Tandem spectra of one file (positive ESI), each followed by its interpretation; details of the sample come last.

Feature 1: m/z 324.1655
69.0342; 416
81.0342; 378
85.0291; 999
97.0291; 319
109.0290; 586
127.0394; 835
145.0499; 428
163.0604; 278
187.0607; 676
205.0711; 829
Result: C13H26NO8+; most likely C13H22O8 as [M+NH4]+. No structure assigned. Retention 373 s.
Peak formulas, by exact mass: 69.0342 C4H5O+ | 81.0342 C5H5O+ | 85.0291 C4H5O2+ | 97.0291 C5H5O2+ | 109.0290 C6H5O2+ | 127.0394 C6H7O3+ | 145.0499 C6H9O4+ | 163.0604 C6H11O5+ | 205.0711 C8H13O6+

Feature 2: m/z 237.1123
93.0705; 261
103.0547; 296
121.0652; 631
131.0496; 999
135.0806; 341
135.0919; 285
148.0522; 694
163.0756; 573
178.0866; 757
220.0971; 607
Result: C13H17O4+; most likely C13H16O4 as [M+H]+. No structure assigned. Retention 374 s.
Peak formulas, by exact mass: 93.0705 C7H9+ | 103.0547 C8H7+ | 121.0652 C8H9O+ | 131.0496 C9H7O+ | 135.0806 C9H11O+ | 148.0522 C9H8O2+• | 163.0756 C10H11O2+

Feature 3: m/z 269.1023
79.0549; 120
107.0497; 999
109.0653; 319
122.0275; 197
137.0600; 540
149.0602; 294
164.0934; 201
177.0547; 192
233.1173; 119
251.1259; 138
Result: Ion formula C13H17O6+; adduct and structure open. Retention 374 s.
Peak formulas, by exact mass: 79.0549 C6H7+ | 107.0497 C7H7O+ | 109.0653 C7H9O+ | 137.0600 C8H9O2+ | 149.0602 C9H9O2+ | 177.0547 C10H9O3+

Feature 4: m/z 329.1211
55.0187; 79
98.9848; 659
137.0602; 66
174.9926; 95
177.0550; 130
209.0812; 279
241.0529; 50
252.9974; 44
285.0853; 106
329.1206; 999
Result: C13H22NaO8+; most likely C13H22O8 as [M+Na]+. No structure assigned. This ion alone may not settle the call. Retention 374 s.
Peak formulas, by exact mass: 55.0187 C3H3O+ | 137.0602 C8H9O2+ | 177.0550 C10H9O3+ | 209.0812 C11H13O4+ | 329.1206 precursor

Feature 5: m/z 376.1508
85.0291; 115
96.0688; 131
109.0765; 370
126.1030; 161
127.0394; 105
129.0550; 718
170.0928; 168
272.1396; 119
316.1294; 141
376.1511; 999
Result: C18H22N3O6+ fits the precursor and fragments; [M+H]+ of C18H21N3O6. Structure not assigned. Retention 374 s.
Peak formulas, by exact mass: 85.0291 C4H5O2+ | 109.0765 C6H9N2+ | 126.1030 C6H12N3+ | 127.0394 C6H7O3+ | 129.0550 C6H9O3+ | 170.0928 C7H12N3O2+ | 272.1396 C15H18N3O2+ | 376.1511 precursor

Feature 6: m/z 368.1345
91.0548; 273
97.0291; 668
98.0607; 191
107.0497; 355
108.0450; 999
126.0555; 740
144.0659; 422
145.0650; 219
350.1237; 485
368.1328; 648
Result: No confident match or formula. Retention 375 s.

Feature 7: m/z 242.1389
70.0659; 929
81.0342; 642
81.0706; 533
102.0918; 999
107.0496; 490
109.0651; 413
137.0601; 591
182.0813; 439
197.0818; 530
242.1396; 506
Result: Ion formula C12H20NO4+; adduct and structure open. Retention 376 s.
Peak formulas, by exact mass: 70.0659 C4H8N+ | 81.0342 C5H5O+ | 81.0706 C6H9+ | 102.0918 C5H12NO+ | 107.0496 C7H7O+ | 109.0651 C7H9O+ | 137.0601 C8H9O2+ | 182.0813 C9H12NO3+ | 197.0818 C10H13O4+ | 242.1396 precursor

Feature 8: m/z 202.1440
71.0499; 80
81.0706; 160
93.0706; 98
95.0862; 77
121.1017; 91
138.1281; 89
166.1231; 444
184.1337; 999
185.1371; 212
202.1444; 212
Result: C10H20NO3+; most likely C10H19NO3 as [M+H]+. No structure assigned. Retention 377 s.
Peak formulas, by exact mass: 71.0499 C4H7O+ | 81.0706 C6H9+ | 93.0706 C7H9+ | 95.0862 C7H11+ | 121.1017 C9H13+ | 138.1281 C9H16N+ | 166.1231 C10H16NO+ | 184.1337 C10H18NO2+ | 202.1444 precursor
Chance of each structure for C10H19NO3 [M+H]+: 10% 10-amino-9-oxodecanoic acid, NCC(=O)CCCCCCCC(=O)O | 90% none of these

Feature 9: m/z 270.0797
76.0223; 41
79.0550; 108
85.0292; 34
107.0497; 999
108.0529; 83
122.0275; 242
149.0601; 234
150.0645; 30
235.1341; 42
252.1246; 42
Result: C12H16NO4S+; most likely C12H15NO4S as [M+H]+. No structure assigned. Retention 377 s.
Peak formulas, by exact mass: 76.0223 C2H6NS+ | 79.0550 C6H7+ | 107.0497 C7H7O+ | 122.0275 C3H8NO2S+ | 149.0601 C9H9O2+
Chance of each structure for C12H15NO4S [M+H]+: 21% NC(CSC(CC(=O)O)c1ccccc1)C(=O)O (in silico) | 79% none of these

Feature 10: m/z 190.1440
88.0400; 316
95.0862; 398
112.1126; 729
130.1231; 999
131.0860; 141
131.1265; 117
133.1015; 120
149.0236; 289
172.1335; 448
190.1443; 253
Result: C9H20NO3+; most likely C9H19NO3 as [M+H]+. No structure assigned. Retention 377 s.
Peak formulas, by exact mass: 88.0400 C3H6NO2+ | 95.0862 C7H11+ | 112.1126 C7H14N+ | 130.1231 C7H16NO+ | 172.1335 C9H18NO2+ | 190.1443 precursor
Chance of each structure for C9H19NO3 [M+H]+: 13% CCCCCC(O)C(N)CC(=O)O (in silico) | 87% none of these

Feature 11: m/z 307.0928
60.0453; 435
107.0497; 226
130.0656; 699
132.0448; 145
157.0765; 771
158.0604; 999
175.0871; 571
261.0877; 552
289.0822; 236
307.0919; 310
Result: C14H15N2O6+; most likely C14H14N2O6 as [M+H]+. No structure assigned. Retention 378 s.
Peak formulas, by exact mass: 60.0453 C2H6NO+ | 107.0497 C7H7O+ | 130.0656 C9H8N+ | 132.0448 C8H6NO+ | 157.0765 C10H9N2+ | 158.0604 C10H8NO+ | 175.0871 C10H11N2O+ | 261.0877 C13H13N2O4+ | 289.0822 C14H13N2O5+ | 307.0919 precursor

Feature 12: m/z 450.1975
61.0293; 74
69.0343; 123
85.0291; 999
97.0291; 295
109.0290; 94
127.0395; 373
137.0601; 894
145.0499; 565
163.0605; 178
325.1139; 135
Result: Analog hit: 2-(hydroxymethyl)-6-[[3,4,5-trihydroxy-6-(4-prop-2-enylphenoxy)oxan-2-yl]methoxy]oxane-3,4,5-triol | C=CCc1ccc(OC2OC(COC3OC(CO)C(O)C(O)C3O)C(O)C(O)C2O)cc1 | [M+NH4]+ | delta -26.0157 | -C2H2. Formula C19H28O11, [M+NH4]+. Treat the relationship as a lead only. Retention 379 s.
Peak formulas, by exact mass: 61.0293 C2H5O2+ | 69.0343 C4H5O+ | 85.0291 C4H5O2+ | 97.0291 C5H5O2+ | 109.0290 C6H5O2+ | 127.0395 C6H7O3+ | 145.0499 C6H9O4+ | 163.0605 C6H11O5+ | 325.1139 C12H21O10+

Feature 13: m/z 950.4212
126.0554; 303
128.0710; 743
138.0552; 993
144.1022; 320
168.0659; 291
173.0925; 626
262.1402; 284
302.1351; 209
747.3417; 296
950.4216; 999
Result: C39H64N7O20+; most likely C39H63N7O20 as [M+H]+. No structure assigned. Retention 379 s.
Peak formulas, by exact mass: 126.0554 C6H8NO2+ | 128.0710 C6H10NO2+ | 138.0552 C7H8NO2+ | 144.1022 C7H14NO2+ | 168.0659 C8H10NO3+ | 173.0925 C7H13N2O3+ | 262.1402 C10H20N3O5+ | 302.1351 C12H20N3O6+ | 950.4216 precursor
Chance of each structure for C39H63N7O20 [M+H]+: 54% Cymbidine A, CC(=O)NC1C(OC2C3COC(O3)C(NC(C)=O)C2OC(C)C(=O)NC(C(=O)NC(CCC(=O)NC(CCCC(N)C(=O)O)C(=O)NC(C)C(=O)O)C(=O)O)C(C)C)OC(CO)C(O)C1O | 46% none of these

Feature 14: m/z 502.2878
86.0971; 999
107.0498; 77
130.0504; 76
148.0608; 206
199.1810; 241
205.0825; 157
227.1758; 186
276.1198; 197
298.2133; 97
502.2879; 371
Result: C22H40N5O8+; most likely C22H39N5O8 as [M+H]+. No structure assigned. Class: Polypeptides. Retention 379 s.
Peak formulas, by exact mass: 86.0971 C5H12N+ | 107.0498 C7H7O+ | 130.0504 C5H8NO3+ | 148.0608 C5H10NO4+ | 199.1810 C11H23N2O+ | 205.0825 C7H13N2O5+ | 227.1758 C12H23N2O2+ | 276.1198 C10H18N3O6+ | 298.2133 C15H28N3O3+ | 502.2879 precursor

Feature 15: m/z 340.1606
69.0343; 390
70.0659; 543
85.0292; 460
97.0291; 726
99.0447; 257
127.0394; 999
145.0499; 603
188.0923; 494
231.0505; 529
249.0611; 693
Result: Ion formula C13H26NO9+; adduct and structure open. Retention 379 s.
Peak formulas, by exact mass: 69.0343 C4H5O+ | 85.0292 C4H5O2+ | 97.0291 C5H5O2+ | 99.0447 C5H7O2+ | 127.0394 C6H7O3+ | 145.0499 C6H9O4+ | 188.0923 C8H14NO4+

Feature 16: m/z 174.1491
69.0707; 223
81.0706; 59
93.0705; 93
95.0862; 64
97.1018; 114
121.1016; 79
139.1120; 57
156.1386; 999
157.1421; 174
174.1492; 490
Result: Ion formula C9H20NO2+; adduct and structure open. Retention 380 s.
Peak formulas, by exact mass: 69.0707 C5H9+ | 81.0706 C6H9+ | 93.0705 C7H9+ | 95.0862 C7H11+ | 97.1018 C7H13+ | 121.1016 C9H13+ | 139.1120 C9H15O+ | 156.1386 C9H18NO+ | 174.1492 precursor

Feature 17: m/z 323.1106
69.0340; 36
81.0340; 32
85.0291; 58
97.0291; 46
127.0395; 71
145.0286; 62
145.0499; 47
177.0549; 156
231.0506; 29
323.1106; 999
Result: C14H20NaO7+; most likely C14H20O7 as [M+Na]+. No structure assigned. This ion alone may not settle the call. Retention 380 s.
Peak formulas, by exact mass: 69.0340 C4H5O+ | 81.0340 C5H5O+ | 85.0291 C4H5O2+ | 97.0291 C5H5O2+ | 127.0395 C6H7O3+ | 145.0286 C9H5O2+ | 145.0499 C6H9O4+ | 177.0549 C10H9O3+ | 231.0506 C9H11O7+ | 323.1106 precursor

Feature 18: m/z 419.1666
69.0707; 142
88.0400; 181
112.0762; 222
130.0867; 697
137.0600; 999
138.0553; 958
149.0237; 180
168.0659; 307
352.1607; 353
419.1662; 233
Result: Level 4: C17H27N2O10+. Retention 380 s.
Peak formulas, by exact mass: 69.0707 C5H9+ | 88.0400 C3H6NO2+ | 112.0762 C6H10NO+ | 130.0867 C6H12NO2+ | 137.0600 C8H9O2+ | 138.0553 C7H8NO2+ | 149.0237 C8H5O3+ | 168.0659 C8H10NO3+ | 352.1607 C14H26NO9+ | 419.1662 precursor

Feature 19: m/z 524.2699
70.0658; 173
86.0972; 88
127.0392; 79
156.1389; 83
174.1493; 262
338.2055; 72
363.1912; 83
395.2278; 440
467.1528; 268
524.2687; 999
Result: C22H39N5NaO8+; most likely C22H39N5O8 as [M+Na]+. No structure assigned. Class: Polypeptides. This ion alone may not settle the call. Retention 381 s.
Peak formulas, by exact mass: 70.0658 C4H8N+ | 86.0972 C5H12N+ | 127.0392 C6H7O3+ | 156.1389 C9H18NO+ | 174.1493 C9H20NO2+ | 363.1912 C17H28N2NaO5+ | 395.2278 C17H32N4NaO5+ | 524.2687 precursor

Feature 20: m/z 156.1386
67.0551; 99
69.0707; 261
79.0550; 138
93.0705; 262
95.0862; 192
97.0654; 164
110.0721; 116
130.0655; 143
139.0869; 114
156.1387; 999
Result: Ion formula C9H18NO+; adduct and structure open. Retention 382 s.
Peak formulas, by exact mass: 67.0551 C5H7+ | 69.0707 C5H9+ | 79.0550 C6H7+ | 93.0705 C7H9+ | 95.0862 C7H11+ | 97.0654 C6H9O+ | 156.1387 precursor
Chance of each structure for C9H19NO2 [M+H-H2O]+: 15% 9-aminononanoic acid, NCCCCCCCCC(=O)O | 85% none of these

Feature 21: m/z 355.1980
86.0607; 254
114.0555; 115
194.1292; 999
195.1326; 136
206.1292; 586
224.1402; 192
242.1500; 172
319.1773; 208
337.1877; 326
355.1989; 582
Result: C16H27N4O5+; most likely C16H26N4O5 as [M+H]+. No structure assigned. Retention 382 s.
Peak formulas, by exact mass: 86.0607 C4H8NO+ | 114.0555 C5H8NO2+ | 194.1292 C10H16N3O+ | 206.1292 C11H16N3O+ | 224.1402 C11H18N3O2+ | 242.1500 C11H20N3O3+ | 319.1773 C16H23N4O3+ | 337.1877 C16H25N4O4+ | 355.1989 precursor

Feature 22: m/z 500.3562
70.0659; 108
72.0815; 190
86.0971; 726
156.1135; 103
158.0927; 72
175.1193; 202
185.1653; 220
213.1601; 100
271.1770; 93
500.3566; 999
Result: Ion formula C23H46N7O5+; adduct and structure open. Class: Polypeptides. Retention 383 s.
Peak formulas, by exact mass: 70.0659 C4H8N+ | 72.0815 C4H10N+ | 86.0971 C5H12N+ | 156.1135 C7H14N3O+ | 158.0927 C6H12N3O2+ | 175.1193 C6H15N4O2+ | 185.1653 C10H21N2O+ | 213.1601 C11H21N2O2+ | 271.1770 C12H23N4O3+ | 500.3566 precursor

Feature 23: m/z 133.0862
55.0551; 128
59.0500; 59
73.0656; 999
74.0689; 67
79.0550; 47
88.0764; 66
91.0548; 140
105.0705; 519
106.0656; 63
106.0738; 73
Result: C6H13O3+; most likely C6H12O3 as [M+H]+. No structure assigned. Retention 383 s.
Peak formulas, by exact mass: 55.0551 C4H7+ | 59.0500 C3H7O+ | 73.0656 C4H9O+ | 79.0550 C6H7+

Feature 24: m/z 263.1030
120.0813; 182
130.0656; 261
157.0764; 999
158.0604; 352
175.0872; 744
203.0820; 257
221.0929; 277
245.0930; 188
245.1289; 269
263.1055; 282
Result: C13H15N2O4+; most likely C13H14N2O4 as [M+H]+. No structure assigned. Retention 384 s.
Peak formulas, by exact mass: 120.0813 C8H10N+ | 130.0656 C9H8N+ | 157.0764 C10H9N2+ | 158.0604 C10H8NO+ | 175.0872 C10H11N2O+ | 203.0820 C11H11N2O2+ | 221.0929 C11H13N2O3+ | 245.0930 C13H13N2O3+ | 263.1055 precursor
Chance of each structure for C13H14N2O4 [M+H]+: 36% CC(=O)N1C(C(=O)O)CC2(O)c3ccccc3NC12 | 16% 2-acetamido-3-(2-oxo-1,3-dihydroindol-3-yl)propanoic acid, CC(=O)NC(CC1C(=O)Nc2ccccc21)C(=O)O | 48% none of these

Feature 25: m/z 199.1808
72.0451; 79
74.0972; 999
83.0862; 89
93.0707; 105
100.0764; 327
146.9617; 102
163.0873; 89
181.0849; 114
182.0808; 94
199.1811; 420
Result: C11H23N2O+; most likely C11H22N2O as [M+H]+. No structure assigned. Retention 384 s.
Peak formulas, by exact mass: 72.0451 C3H6NO+ | 74.0972 C4H12N+ | 83.0862 C6H11+ | 93.0707 C7H9+ | 100.0764 C5H10NO+ | 199.1811 precursor
Chance of each structure for C11H22N2O [M+H]+: 16% 3-cyclohexyl-1,1-diethylurea, CCN(CC)C(=O)NC1CCCCC1 | 5% 3-(cyclopentylmethyl)-1,1-diethylurea, CCN(CC)C(=O)NCC1CCCC1 | 79% none of these

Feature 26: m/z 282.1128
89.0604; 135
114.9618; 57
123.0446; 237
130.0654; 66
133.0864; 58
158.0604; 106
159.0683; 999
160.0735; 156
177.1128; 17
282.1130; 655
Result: C17H16NO3+; most likely C17H15NO3 as [M+H]+. No structure assigned. Retention 385 s.
Peak formulas, by exact mass: 123.0446 C7H7O2+ | 130.0654 C9H8N+ | 158.0604 C10H8NO+ | 159.0683 C10H9NO+• | 282.1130 precursor

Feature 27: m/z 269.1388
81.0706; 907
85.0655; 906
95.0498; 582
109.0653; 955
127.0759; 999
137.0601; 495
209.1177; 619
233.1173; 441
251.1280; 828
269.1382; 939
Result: Ion formula C14H21O5+; adduct and structure open. Retention 386 s.
Peak formulas, by exact mass: 81.0706 C6H9+ | 85.0655 C5H9O+ | 95.0498 C6H7O+ | 109.0653 C7H9O+ | 127.0759 C7H11O2+ | 137.0601 C8H9O2+ | 209.1177 C12H17O3+ | 233.1173 C14H17O3+ | 251.1280 C14H19O4+ | 269.1382 precursor

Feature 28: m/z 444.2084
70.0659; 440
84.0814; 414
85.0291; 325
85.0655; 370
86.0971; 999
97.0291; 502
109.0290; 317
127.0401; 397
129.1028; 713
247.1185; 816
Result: Ion formula C17H34NO12+; adduct and structure open. Retention 387 s.
Peak formulas, by exact mass: 85.0291 C4H5O2+ | 85.0655 C5H9O+ | 97.0291 C5H5O2+ | 109.0290 C6H5O2+ | 127.0401 C6H7O3+ | 247.1185 C11H19O6+

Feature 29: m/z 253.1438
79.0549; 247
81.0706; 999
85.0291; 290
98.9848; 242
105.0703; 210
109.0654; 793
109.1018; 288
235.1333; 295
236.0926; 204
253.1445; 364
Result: Ion formula C14H21O4+; adduct and structure open. Retention 388 s.
Peak formulas, by exact mass: 79.0549 C6H7+ | 81.0706 C6H9+ | 85.0291 C4H5O2+ | 105.0703 C8H9+ | 109.0654 C7H9O+ | 109.1018 C8H13+ | 235.1333 C14H19O3+ | 253.1445 precursor

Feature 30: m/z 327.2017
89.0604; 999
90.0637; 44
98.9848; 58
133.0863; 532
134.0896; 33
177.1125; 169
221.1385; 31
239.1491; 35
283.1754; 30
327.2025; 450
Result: Ion formula C14H31O8+; adduct and structure open. Retention 388 s.
Peak formulas, by exact mass: 89.0604 C4H9O2+ | 133.0863 C6H13O3+ | 177.1125 C8H17O4+ | 327.2025 precursor

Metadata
Organism or sample type: Cyrtopodium glutiniferum
MS platform: Q Exactive Plus
Preparation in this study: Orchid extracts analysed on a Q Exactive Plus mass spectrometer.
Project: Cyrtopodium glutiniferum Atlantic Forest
